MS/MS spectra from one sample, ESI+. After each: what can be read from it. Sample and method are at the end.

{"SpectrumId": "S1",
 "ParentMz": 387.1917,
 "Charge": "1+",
 "data": {"79.0549": [13, "C6H7+"], "81.0706": [9, "C6H9+"], "86.0972": 4, "97.0654": [9, "C6H9O+"], "115.0870": 2, "116.0711": 1, "125.0601": [58, "C7H9O2+"], "143.0706": 1, "194.1179": [100, "C11H16NO2+ loss of C10H11NO3"], "210.1502": 1, "217.1347": 2, "222.1135": 3, "341.1867": [9, "C20H25N2O3+ loss of CH2O2"], "346.1610": 1, "351.2335": 2, "369.1823": 2, "369.2419": 3, "387.1923": [27, "precursor"]}}
Call: Ion C21H27N2O5+, likely [M+H]+ of C21H26N2O5; structure open. Class: Carboxylic acids and derivatives. RT = 5.6 min

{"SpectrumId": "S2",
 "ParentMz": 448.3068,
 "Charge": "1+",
 "data": {"76.0402": [10, "C2H6NO2+"], "86.0969": [11, "C5H12N+"], "145.1013": [40, "C11H13+"], "149.1327": [18, "C11H17+"], "158.0811": [11, "C7H12NO3+"], "199.1487": [15, "C15H19+"], "209.1330": [13, "C16H17+"], "213.1644": [12, "C16H21+"], "215.1793": [9, "C16H23+"], "227.1791": [10, "C17H23+"], "309.2577": [100, "C23H33+ loss of C3H9NO5"], "319.2421": [23, "C24H31+ loss of C2H11NO5"], "337.2526": [52, "C24H33O+ loss of C2H9NO4"], "355.2634": [54, "C24H35O2+ loss of C2H7NO3"], "373.2738": [15, "C24H37O3+ loss of C2H5NO2"], "412.2850": [40, "C26H38NO3+ loss of 2 H2O"], "430.2963": [29, "C26H40NO4+ loss of H2O"], "448.3048": [40, "precursor"]}}
Call: Composition C26H42NO5+; not identified further. Class: Steroids and steroid derivatives. RT = 5.8 min

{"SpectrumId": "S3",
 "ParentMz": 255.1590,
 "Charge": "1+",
 "data": {"86.0970": 2, "95.0861": 4, "109.1016": [14, "C8H13+ loss of C6H10O4"], "111.0808": 3, "125.0963": 4, "135.0806": 3, "137.0962": [6, "C9H13O+ loss of C5H10O3"], "139.0755": [11, "C8H11O2+ loss of C6H12O2"], "149.1326": [11, "C11H17+ loss of C3H6O4"], "151.1482": [11, "C11H19+ loss of C3H4O4"], "153.0910": 2, "167.1430": [8, "C11H19O+ loss of C3H4O3"], "191.1431": 4, "193.1589": 4, "195.1381": [100, "C12H19O2+ loss of C2H4O2"], "214.1633": 11, "237.1486": 3, "255.1587": [14, "precursor"]}}
Call: Composition C14H23O4+; not identified further. RT = 5.8 min

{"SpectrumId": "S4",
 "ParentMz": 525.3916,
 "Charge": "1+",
 "data": {"90.0556": [31, "C3H8NO2+"], "107.0860": [3, "C8H11+"], "159.1171": [4, "C12H15+"], "172.0970": [8, "C8H14NO3+"], "199.1487": [4, "C15H19+"], "209.1328": [14, "C16H17+"], "213.1640": [8, "C16H21+"], "223.1483": 4, "225.1637": 4, "227.1436": [9, "C16H19O+"], "227.1790": 6, "295.2427": 3, "319.2424": 26, "337.2529": 52, "426.3007": [100, "C27H40NO3+ loss of C2H13NO3"], "444.3113": [35, "C27H42NO4+ loss of C2H11NO2"], "462.3217": [10, "C27H44NO5+ loss of C2H9NO"], "480.3325": [10, "C27H46NO6+ loss of C2H7N"]}}
Call: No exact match. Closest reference: Cholylsarcosine, CC(CCC(=O)N(C)CC(=O)O)C1CCC2C3C(O)CC4CC(O)CCC4(C)C3CC(O)C12C ([M+NH4]+ 497.3585), shifted by +28.0313 (+C2H4). 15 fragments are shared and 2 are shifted. That gives C29H49NO6 ([M+NH4]+). The formula is firmer than the structure. RT = 5.7 min

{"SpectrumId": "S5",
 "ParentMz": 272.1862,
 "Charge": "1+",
 "data": {"86.0970": 16, "95.0861": 2, "109.1016": [7, "C8H13+ loss of C6H13NO4"], "132.1019": 2, "137.0965": 2, "139.0755": [5, "C8H11O2+ loss of C6H15NO2"], "149.1327": 4, "151.1485": 4, "167.1432": 4, "185.1652": 2, "191.1429": 3, "193.1586": 3, "195.1382": [100, "C12H19O2+ loss of C2H7NO2"], "199.0969": 2, "226.1224": 2, "231.1709": 9, "237.1490": 2, "255.1593": [63, "C14H23O4+ loss of NH3"]}}
Call: Composition C14H26NO4+; not identified further. RT = 5.8 min

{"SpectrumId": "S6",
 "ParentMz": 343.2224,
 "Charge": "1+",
 "data": {"85.0655": 3, "86.0971": [100, "C5H12N+"], "118.0867": [67, "C5H12NO2+"], "130.0866": 1, "132.1022": [44, "C6H14NO2+"], "170.1542": 2, "184.1335": [14, "C10H18NO2+ loss of C7H13NO3"], "198.1492": [27, "C11H20NO2+ loss of C6H11NO3"]}}
Call: Ion C17H31N2O5+, likely [M+H]+ of C17H30N2O5; structure open. Class: Carboxylic acids and derivatives. RT = 5.9 min.
Candidates for C17H30N2O5 [M+H]+, with the chance of each: CC(C)CC(=O)C(=O)NC(CC(C)C)C(=O)NC(C(=O)O)C(C)C (in silico) (0.07) | CCC(C)C(=O)C(=O)NC(CC(C)C)C(=O)NC(C(=O)O)C(C)C (in silico) (0.03) | not listed (0.90)

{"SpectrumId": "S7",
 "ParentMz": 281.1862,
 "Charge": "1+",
 "data": {"80.0501": [5, "C5H6N+"], "97.0765": [4, "C5H9N2+ loss of C10H16O3"], "122.0967": [32, "C8H12N+ loss of C7H13NO3"], "125.0712": [7, "C6H9N2O+ loss of C9H16O2"], "136.1122": [27, "C9H14N+ loss of C6H11NO3"], "151.0865": 2, "152.0946": 2, "165.1388": [3, "C10H17N2+ loss of C5H8O3"], "166.1101": 7, "167.1180": [77, "C9H15N2O+ loss of C6H10O2"], "181.1336": [5, "C10H17N2O+ loss of C5H8O2"], "194.1415": 2, "195.1494": [6, "C11H19N2O+ loss of C4H6O2"], "207.1856": [4, "C13H23N2+ loss of C2H2O3"], "235.1806": [34, "C14H23N2O+ loss of CH2O2"], "237.1962": [60, "C14H25N2O+ loss of CO2"], "263.1754": [15, "C15H23N2O2+ loss of H2O"], "281.1861": [100, "precursor"]}}
Call: Composition C15H25N2O3+; not identified further. RT = 5.8 min

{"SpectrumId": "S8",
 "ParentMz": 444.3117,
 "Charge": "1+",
 "data": {"90.0556": [86, "C3H8NO2+"], "105.0703": [9, "C8H9+"], "107.0860": [9, "C8H11+"], "159.1171": [12, "C12H15+"], "172.0970": [23, "C8H14NO3+"], "199.1483": [17, "C15H19+"], "209.1327": [39, "C16H17+"], "211.1483": [11, "C16H19+"], "213.1640": [25, "C16H21+"], "223.1484": [9, "C17H19+"], "225.1638": [12, "C17H21+"], "227.1433": [27, "C16H19O+"], "227.1788": 15, "285.1815": 16, "319.2422": [57, "C24H31+ loss of C3H11NO4"], "337.2529": [100, "C24H33O+ loss of C3H9NO3"], "426.3007": [97, "C27H40NO3+ loss of H2O"], "444.3140": [11, "precursor"]}}
Call: Composition C27H42NO4+; not identified further. Class: Steroids and steroid derivatives. RT = 5.7 min

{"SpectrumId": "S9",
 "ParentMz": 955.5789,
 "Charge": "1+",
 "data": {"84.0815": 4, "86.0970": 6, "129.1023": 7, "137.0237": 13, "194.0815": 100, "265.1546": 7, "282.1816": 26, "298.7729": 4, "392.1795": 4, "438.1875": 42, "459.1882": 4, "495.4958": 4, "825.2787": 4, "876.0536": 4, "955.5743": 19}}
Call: No annotation. RT = 5.9 min

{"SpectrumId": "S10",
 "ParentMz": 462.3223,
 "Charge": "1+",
 "data": {"90.0556": [68, "C3H8NO2+"], "107.0860": [6, "C8H11+"], "159.1169": [9, "C12H15+"], "172.0970": [18, "C8H14NO3+"], "199.1484": [12, "C15H19+"], "209.1326": [31, "C16H17+"], "211.1484": [9, "C16H19+"], "213.1640": [18, "C16H21+"], "223.1485": [8, "C17H19+"], "225.1640": [9, "C17H21+"], "227.1435": [21, "C16H19O+"], "227.1791": [14, "C17H23+"], "241.1951": [6, "C18H25+"], "295.2423": [6, "C22H31+ loss of C5H13NO5"], "319.2422": [52, "C24H31+ loss of C3H13NO5"], "337.2528": [92, "C24H33O+ loss of C3H11NO4"], "426.3007": [100, "C27H40NO3+ loss of 2 H2O"], "444.3115": [12, "C27H42NO4+ loss of H2O"]}}
Call: Composition C27H44NO5+; not identified further. Class: Steroids and steroid derivatives. RT = 5.7 min

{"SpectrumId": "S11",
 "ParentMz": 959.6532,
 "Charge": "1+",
 "data": {"90.0555": [25, "C3H8NO2+"], "159.1169": 3, "172.0970": [8, "C8H14NO3+"], "199.1483": [4, "C15H19+"], "209.1326": [12, "C16H17+"], "211.1483": 3, "213.1640": [7, "C16H21+"], "223.1480": 3, "225.1639": 3, "227.1433": [9, "C16H19O+"], "227.1788": 5, "241.1951": 3, "319.2421": [25, "C24H31+"], "337.2527": [48, "C24H33O+"], "426.3006": [100, "C27H40NO3+"], "444.3112": [38, "C27H42NO4+"], "462.3217": [10, "C27H44NO5+"], "480.3326": [9, "C27H46NO6+"]}}
Call: Composition C54H91N2O12+; not identified further. Class: Steroids and steroid derivatives. RT = 5.7 min.
Candidates for C27H45NO6 [2M+H]+, with the chance of each: Ala-CA, CC(NC(=O)CCC(C)C1CCC2C3C(O)CC4CC(O)CCC4(C)C3CC(O)C12C)C(=O)O (0.20) | Cholylsarcosine, CC(CCC(=O)N(C)CC(=O)O)C1CCC2C3C(O)CC4CC(O)CCC4(C)C3CC(O)C12C (0.05) | not listed (0.75)

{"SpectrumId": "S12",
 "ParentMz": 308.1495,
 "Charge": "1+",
 "data": {"85.0654": [10, "C5H9O+"], "86.0970": 3, "91.0548": 3, "107.0495": 2, "119.0495": [4, "C8H7O+ loss of C8H15NO4"], "136.0759": [100, "C8H10NO+ loss of C8H12O4"], "137.0600": [7, "C8H9O2+ loss of C8H13NO3"], "147.0440": 2, "179.0704": [17, "C10H11O3+ loss of C6H11NO2"], "196.0971": [25, "C10H14NO3+ loss of C6H8O2"], "220.1337": [4, "C13H18NO2+ loss of C3H4O3"], "220.9067": 1, "231.1410": 2, "248.1283": [21, "C14H18NO3+ loss of C2H4O2"], "267.0987": 2, "267.1692": 3, "308.1531": [2, "precursor"]}}
Call: Composition C16H22NO5+; not identified further. Class: Carboxylic acids and derivatives. RT = 5.7 min

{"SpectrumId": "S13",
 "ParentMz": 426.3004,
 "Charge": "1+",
 "data": {"90.0556": [91, "C3H8NO2+"], "95.0861": [9, "C7H11+"], "107.0861": [10, "C8H11+"], "145.1013": [10, "C11H13+"], "157.1014": [10, "C12H13+"], "159.1169": [13, "C12H15+"], "172.0970": [21, "C8H14NO3+"], "199.1484": [15, "C15H19+"], "209.1327": [38, "C16H17+"], "211.1484": [12, "C16H19+"], "213.1640": [22, "C16H21+"], "223.1483": [9, "C17H19+"], "225.1640": [12, "C17H21+"], "227.1434": [23, "C16H19O+ loss of C11H21NO2"], "227.1790": [16, "C17H23+ loss of C10H17NO3"], "319.2422": [58, "C24H31+ loss of C3H9NO3"], "337.2528": [100, "C24H33O+ loss of C3H7NO2"], "426.3007": [79, "precursor"]}}
Call: Level 3: related to the [M+H-2H2O]+ ion of Ala-DCA, CC(NC(=O)CCC(C)C1CCC2C3CCC4CC(O)CCC4(C)C3CC(O)C12C)C(=O)O, with -H2 (-2.0157 Da). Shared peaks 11, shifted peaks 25. Ion formula C27H40NO3+. The formula is firmer than the structure. Possibly an in-source product of S8. RT = 5.7 min

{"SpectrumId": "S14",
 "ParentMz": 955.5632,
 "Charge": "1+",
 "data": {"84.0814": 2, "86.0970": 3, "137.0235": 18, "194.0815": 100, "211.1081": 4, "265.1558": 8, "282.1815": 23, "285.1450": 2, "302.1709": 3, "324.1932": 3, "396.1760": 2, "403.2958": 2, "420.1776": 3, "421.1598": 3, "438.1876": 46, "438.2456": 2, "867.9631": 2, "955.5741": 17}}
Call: Unassigned. RT = 5.8 min

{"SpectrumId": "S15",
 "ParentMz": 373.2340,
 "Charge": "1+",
 "data": {"86.0971": [100, "C5H12N+"], "87.0444": 4, "100.0399": 4, "115.0394": [47, "C5H7O3+"], "146.1177": [51, "C7H16NO2+"], "168.1022": [12, "C9H14NO2+"], "180.1023": [5, "C10H14NO2+ loss of C8H19NO4"], "182.1187": 2, "194.0813": 2, "200.1283": [54, "C10H18NO3+ loss of C8H15NO3"], "214.0870": 8, "214.1223": 6, "228.1226": [22, "C11H18NO4+ loss of C7H15NO2"], "259.1077": 3, "274.0686": 2, "327.1713": 6, "332.1493": 3, "341.2093": 2}}
Call: Ion C18H33N2O6+, likely [M+H]+ of C18H32N2O6; structure open. Class: Carboxylic acids and derivatives. RT = 5.6 min

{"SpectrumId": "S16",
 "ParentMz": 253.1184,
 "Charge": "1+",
 "data": {"86.0971": [38, "C5H12N+ loss of C7H5NO4"], "87.1003": 3, "98.0607": 1, "112.0398": 3, "132.1020": 1, "139.0503": [18, "C6H7N2O2+ loss of C6H10O2"], "140.0343": [10, "C6H6NO3+ loss of C6H11NO"], "151.0502": [4, "C7H7N2O2+ loss of C5H10O2"], "184.1531": 2, "189.1018": 1, "207.1130": [100, "C11H15N2O2+ loss of CH2O2"], "211.1443": 7, "212.1477": 37, "253.1184": [10, "precursor"]}}
Call: Ion C12H17N2O4+, likely [M+H]+ of C12H16N2O4; structure open. Class: Carboxylic acids and derivatives. RT = 5.6 min.
Candidates for C12H16N2O4 [M+H]+, with the chance of each: CCC(C)C(NC(=O)c1ncccc1O)C(=O)O (0.16) | not listed (0.84)

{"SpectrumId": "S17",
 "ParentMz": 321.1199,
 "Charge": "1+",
 "data": {"86.0970": [5, "C5H12N+"], "120.0810": 4, "136.0508": [10, "C6H6N3O+ loss of C8H11NO4"], "163.0612": 5, "164.0456": [17, "C7H6N3O2+ loss of C7H11NO3"], "175.0617": [22, "C8H7N4O+ loss of C6H10O4"], "207.0516": [12, "C8H7N4O3+ loss of C6H10O2"], "208.0354": [5, "C8H6N3O4+ loss of C6H11NO"], "231.1243": [100, "C12H15N4O+ loss of C2H2O4"], "251.1395": 5, "260.1450": 13, "269.1501": 7, "271.1520": 5, "275.1143": [22, "C13H15N4O3+ loss of CH2O2"], "277.1298": [57, "C13H17N4O3+ loss of CO2"], "280.1566": 12, "303.1096": [7, "C14H15N4O4+ loss of H2O"], "321.1196": [15, "precursor"]}}
Call: Ion C14H17N4O5+, likely [M+H]+ of C14H16N4O5; structure open. Class: Carboxylic acids and derivatives. RT = 5.7 min

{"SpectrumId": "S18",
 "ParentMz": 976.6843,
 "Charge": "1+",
 "data": {"90.0556": [21, "C3H8NO2+"], "159.1171": 2, "172.0969": [7, "C8H14NO3+"], "199.1482": 3, "209.1326": [10, "C16H17+"], "211.1484": 3, "213.1638": [6, "C16H21+"], "223.1482": 2, "225.1639": 2, "227.1434": [7, "C16H19O+"], "227.1785": 4, "241.1950": 2, "319.2422": [20, "C24H31+"], "337.2528": [48, "C24H33O+"], "426.3006": [100, "C27H40NO3+"], "444.3112": [50, "C27H42NO4+"], "462.3220": [22, "C27H44NO5+"], "480.3326": [49, "C27H46NO6+"]}}
Call: Composition C54H94N3O12+; not identified further. This ion alone may not settle the call. RT = 5.7 min

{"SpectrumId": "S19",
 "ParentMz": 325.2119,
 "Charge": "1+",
 "data": {"86.0970": [13, "C5H12N+"], "98.0606": 4, "110.0605": [13, "C6H8NO+"], "112.0761": 3, "114.0918": 3, "124.0760": [4, "C7H10NO+"], "132.1022": 2, "138.1278": [4, "C9H16N+ loss of C8H13NO4"], "166.1228": [100, "C10H16NO+ loss of C7H13NO3"], "168.1384": [15, "C10H18NO+ loss of C7H11NO3"], "170.0812": 2, "180.1384": [16, "C11H18NO+ loss of C6H11NO3"], "184.1335": [6, "C10H18NO2+ loss of C7H11NO2"], "194.1178": [14, "C11H16NO2+ loss of C6H13NO2"], "198.1493": 3, "212.1283": [9, "C11H18NO3+ loss of C6H11NO"], "226.1440": [8, "C12H20NO3+ loss of C5H9NO"], "325.2116": [25, "precursor"]}}
Call: Composition C17H29N2O4+; not identified further. Class: Carboxylic acids and derivatives. RT = 5.7 min

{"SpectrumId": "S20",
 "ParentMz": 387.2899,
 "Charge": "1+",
 "data": {"81.0706": [8, "C6H9+"], "95.0862": [9, "C7H11+"], "105.0703": [11, "C8H9+"], "107.0860": [11, "C8H11+"], "111.0445": [20, "C6H7O2+"], "133.1015": [9, "C10H13+"], "145.1013": [11, "C11H13+"], "159.1170": [15, "C12H15+"], "180.1021": 38, "199.1487": [10, "C15H19+ loss of C10H20O3"], "213.1639": [17, "C16H21+ loss of C9H18O3"], "227.1436": [10, "C16H19O+ loss of C9H20O2"], "227.1789": [9, "C17H23+ loss of C8H16O3"], "241.1954": [9, "C18H25+ loss of C7H14O3"], "319.2423": [14, "C24H31+ loss of CH8O3"], "337.2527": [18, "C24H33O+ loss of CH6O2"], "369.2792": [100, "C25H37O2+ loss of H2O"], "387.2895": [14, "precursor"]}}
Call: Cholic Acid, Methyl Ester, COC(=O)CCC(C)C1CCC2C3C(O)CC4CC(O)CCC4(C)C3CC(O)C12C or a close isomer (C25H42O5, [M+H-2H2O]+). Class: Steroids and steroid derivatives. RT = 5.9 min.
Candidates for C25H42O5 [M+H-2H2O]+, with the chance of each: Cholic Acid, Methyl Ester, COC(=O)CCC(C)C1CCC2C3C(O)CC4CC(O)CCC4(C)C3CC(O)C12C (0.46) | not listed (0.54)

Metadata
Species: Alteromonas
Instrument: Q Exactive
Sample: medium: iron-supplemented medium; genotype: wild type; extract: PPL SPE, acidified to pH 2
Project: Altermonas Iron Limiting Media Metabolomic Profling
